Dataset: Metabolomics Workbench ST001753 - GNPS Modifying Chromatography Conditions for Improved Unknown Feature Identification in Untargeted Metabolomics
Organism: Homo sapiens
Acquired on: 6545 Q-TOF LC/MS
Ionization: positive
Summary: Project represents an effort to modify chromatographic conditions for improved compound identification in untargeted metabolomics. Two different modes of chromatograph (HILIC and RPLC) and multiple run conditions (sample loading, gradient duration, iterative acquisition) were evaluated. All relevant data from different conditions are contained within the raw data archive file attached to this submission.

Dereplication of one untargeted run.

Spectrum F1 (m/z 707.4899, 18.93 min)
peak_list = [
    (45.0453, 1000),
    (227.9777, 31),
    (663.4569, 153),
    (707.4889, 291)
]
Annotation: No annotation.

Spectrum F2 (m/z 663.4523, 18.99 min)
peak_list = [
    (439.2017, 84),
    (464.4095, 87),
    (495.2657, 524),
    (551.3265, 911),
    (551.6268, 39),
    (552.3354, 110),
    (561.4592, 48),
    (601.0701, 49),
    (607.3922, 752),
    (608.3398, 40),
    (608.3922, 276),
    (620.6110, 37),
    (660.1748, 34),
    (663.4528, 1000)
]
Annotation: Level 3: C42H63O4P | [M+H]+ | Tris(2,4-di-tert-butylphenyl)phosphate or isomer | CC(C)(C)c1ccc(OP(=O)(Oc2ccc(C(C)(C)C)cc2C(C)(C)C)Oc2ccc(C(C)(C)C)cc2C(C)(C)C)c(C(C)(C)C)c1 Co-elutes with F1, which gives this ion as a fragment: possibly formed in the source.
Fragment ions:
- 663.4528: C42H64O4P+ precursor
- 607.3922: C38H56O4P+ loss of C4H8
- 552.3354: C34H49O4P+•
- 551.3265: C34H48O4P+ loss of C8H16
- 495.2657: C30H40O4P+ loss of C12H24
- 439.2017: C26H32O4P+

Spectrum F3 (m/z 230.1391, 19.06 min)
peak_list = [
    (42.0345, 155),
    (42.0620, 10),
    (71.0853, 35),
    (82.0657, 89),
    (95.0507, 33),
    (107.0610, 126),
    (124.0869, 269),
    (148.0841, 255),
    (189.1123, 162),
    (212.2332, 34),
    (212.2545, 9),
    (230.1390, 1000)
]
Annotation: Ion formula C12H16N5+; adduct and structure open. Estimated probability 0.94.
Fragment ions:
- 230.1390: C12H16N5+ precursor
- 189.1123: C10H13N4+ loss of C2H3N
- 124.0869: C6H10N3+ loss of C6H6N2
- 107.0610: C6H7N2+ loss of C6H9N3
- 82.0657: C5H8N+ loss of C7H8N4
- 71.0853: C5H11+ loss of C7H5N5
- 42.0345: C2H4N+ loss of C10H12N4

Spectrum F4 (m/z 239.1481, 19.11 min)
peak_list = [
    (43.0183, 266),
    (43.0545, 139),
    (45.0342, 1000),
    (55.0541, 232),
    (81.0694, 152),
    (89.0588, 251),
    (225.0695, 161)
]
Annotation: C10H23O6+; most likely C10H22O6 as [M+H]+. No structure assigned. Estimated probability 0.95.
Structure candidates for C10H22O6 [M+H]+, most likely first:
- 25% pentaethylene glycol, OCCOCCOCCOCCOCCO
- 75% something else
Fragment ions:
- 89.0588: C4H9O2+ loss of C6H14O4
- 81.0694: C6H9+ loss of C4H14O6
- 55.0541: C4H7+ loss of C6H16O6
- 45.0342: C2H5O+ loss of C8H18O5
- 43.0545: C3H7+ loss of C7H16O6
- 43.0183: C2H3O+ loss of C8H20O5

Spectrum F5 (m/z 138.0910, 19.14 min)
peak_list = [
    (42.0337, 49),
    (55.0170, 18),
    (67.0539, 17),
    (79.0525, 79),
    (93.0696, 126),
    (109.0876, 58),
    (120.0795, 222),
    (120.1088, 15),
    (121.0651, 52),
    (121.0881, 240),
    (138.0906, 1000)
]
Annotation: C8H12NO+; most likely C8H11NO as [M+H]+. No structure assigned. Estimated probability 0.98.
Fragment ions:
- 138.0906: C8H12NO+ precursor
- 121.0881: C8H11N+•
- 121.0651: C8H9O+ loss of NH3
- 93.0696: C7H9+ loss of CH3NO
- 67.0539: C5H7+ loss of C3H5NO
- 55.0170: C3H3O+ loss of C5H9N
- 42.0337: C2H4N+ loss of C6H8O

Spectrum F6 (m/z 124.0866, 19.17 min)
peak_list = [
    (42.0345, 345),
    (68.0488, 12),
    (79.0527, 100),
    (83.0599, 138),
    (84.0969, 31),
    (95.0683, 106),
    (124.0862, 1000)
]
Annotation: Ion formula C6H10N3+; adduct and structure open. Estimated probability 1.00.
Fragment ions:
- 124.0862: C6H10N3+ precursor
- 83.0599: C4H7N2+ loss of C2H3N
- 42.0345: C2H4N+ loss of C4H6N2

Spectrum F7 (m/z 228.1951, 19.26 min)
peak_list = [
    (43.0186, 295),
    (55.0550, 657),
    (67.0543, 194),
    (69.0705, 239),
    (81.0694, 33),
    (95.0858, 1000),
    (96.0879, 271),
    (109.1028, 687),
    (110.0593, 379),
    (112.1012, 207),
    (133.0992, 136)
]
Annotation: Ion formula C13H26NO2+; adduct and structure open. Estimated probability 1.00.
Fragment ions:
- 110.0593: C6H8NO+ loss of C7H18O
- 95.0858: C7H11+ loss of C6H15NO2
- 69.0705: C5H9+ loss of C8H17NO2
- 67.0543: C5H7+ loss of C8H19NO2
- 55.0550: C4H7+ loss of C9H19NO2
- 43.0186: C2H3O+ loss of C11H23NO

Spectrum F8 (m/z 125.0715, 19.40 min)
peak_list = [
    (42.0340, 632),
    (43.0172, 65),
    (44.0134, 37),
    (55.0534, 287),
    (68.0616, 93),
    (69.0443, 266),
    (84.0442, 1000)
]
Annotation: Ion formula C6H9N2O+; adduct and structure open. Estimated probability 0.91.
Fragment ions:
- 84.0442: C4H6NO+ loss of C2H3N
- 69.0443: C3H5N2+ loss of C3H4O
- 55.0534: C4H7+ loss of C2H2N2O
- 43.0172: C2H3O+ loss of C4H6N2
- 42.0340: C2H4N+ loss of C4H5NO

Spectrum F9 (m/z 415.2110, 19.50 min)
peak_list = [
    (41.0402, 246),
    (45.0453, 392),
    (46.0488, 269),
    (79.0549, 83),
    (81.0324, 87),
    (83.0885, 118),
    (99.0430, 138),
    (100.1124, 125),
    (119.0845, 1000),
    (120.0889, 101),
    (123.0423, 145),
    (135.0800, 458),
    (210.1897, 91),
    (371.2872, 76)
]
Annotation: Ion formula C24H31O6+; adduct and structure open. Estimated probability 0.95.
Fragment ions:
- 135.0800: C9H11O+
- 119.0845: C9H11+
- 99.0430: C5H7O2+
- 81.0324: C5H5O+
- 79.0549: C6H7+

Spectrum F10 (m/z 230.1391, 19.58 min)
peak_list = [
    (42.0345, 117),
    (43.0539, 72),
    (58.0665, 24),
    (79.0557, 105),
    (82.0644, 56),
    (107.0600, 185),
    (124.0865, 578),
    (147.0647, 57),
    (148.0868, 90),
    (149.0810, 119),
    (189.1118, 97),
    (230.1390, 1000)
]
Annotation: Ion formula C12H16N5+; adduct and structure open. Estimated probability 0.94.
Fragment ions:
- 230.1390: C12H16N5+ precursor
- 149.0810: C7H9N4+ loss of C5H7N
- 148.0868: C8H10N3+ loss of C4H6N2
- 124.0865: C6H10N3+ loss of C6H6N2
- 107.0600: C6H7N2+ loss of C6H9N3
- 82.0644: C5H8N+ loss of C7H8N4
- 43.0539: C3H7+ loss of C9H9N5
- 42.0345: C2H4N+ loss of C10H12N4

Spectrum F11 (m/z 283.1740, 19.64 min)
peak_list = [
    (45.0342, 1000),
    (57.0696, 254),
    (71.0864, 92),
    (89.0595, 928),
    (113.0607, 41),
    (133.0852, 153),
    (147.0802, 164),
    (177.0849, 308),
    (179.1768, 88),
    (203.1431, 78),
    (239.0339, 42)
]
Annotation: [M+H]+ of C12H26O7: Hexaethylene glycol, OCCOCCOCCOCCOCCOCCO, or an isomer much like it. Estimated probability 0.93.
Structure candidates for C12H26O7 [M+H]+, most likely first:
- 47% Hexaethylene glycol, OCCOCCOCCOCCOCCOCCO
- 53% something else
Fragment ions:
- 147.0802: C10H11O+ loss of C2H16O6
- 133.0852: C6H13O3+ loss of C6H14O4
- 89.0595: C4H9O2+ loss of C8H18O5
- 71.0864: C5H11+
- 57.0696: C4H9+
- 45.0342: C2H5O+

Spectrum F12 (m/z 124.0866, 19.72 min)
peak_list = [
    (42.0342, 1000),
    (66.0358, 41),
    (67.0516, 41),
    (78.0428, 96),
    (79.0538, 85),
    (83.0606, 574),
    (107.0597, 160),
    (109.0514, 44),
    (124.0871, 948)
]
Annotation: Ion formula C6H10N3+; adduct and structure open. Estimated probability 1.00.
Fragment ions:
- 124.0871: C6H10N3+ precursor
- 107.0597: C6H7N2+ loss of NH3
- 83.0606: C4H7N2+ loss of C2H3N
- 42.0342: C2H4N+ loss of C4H6N2
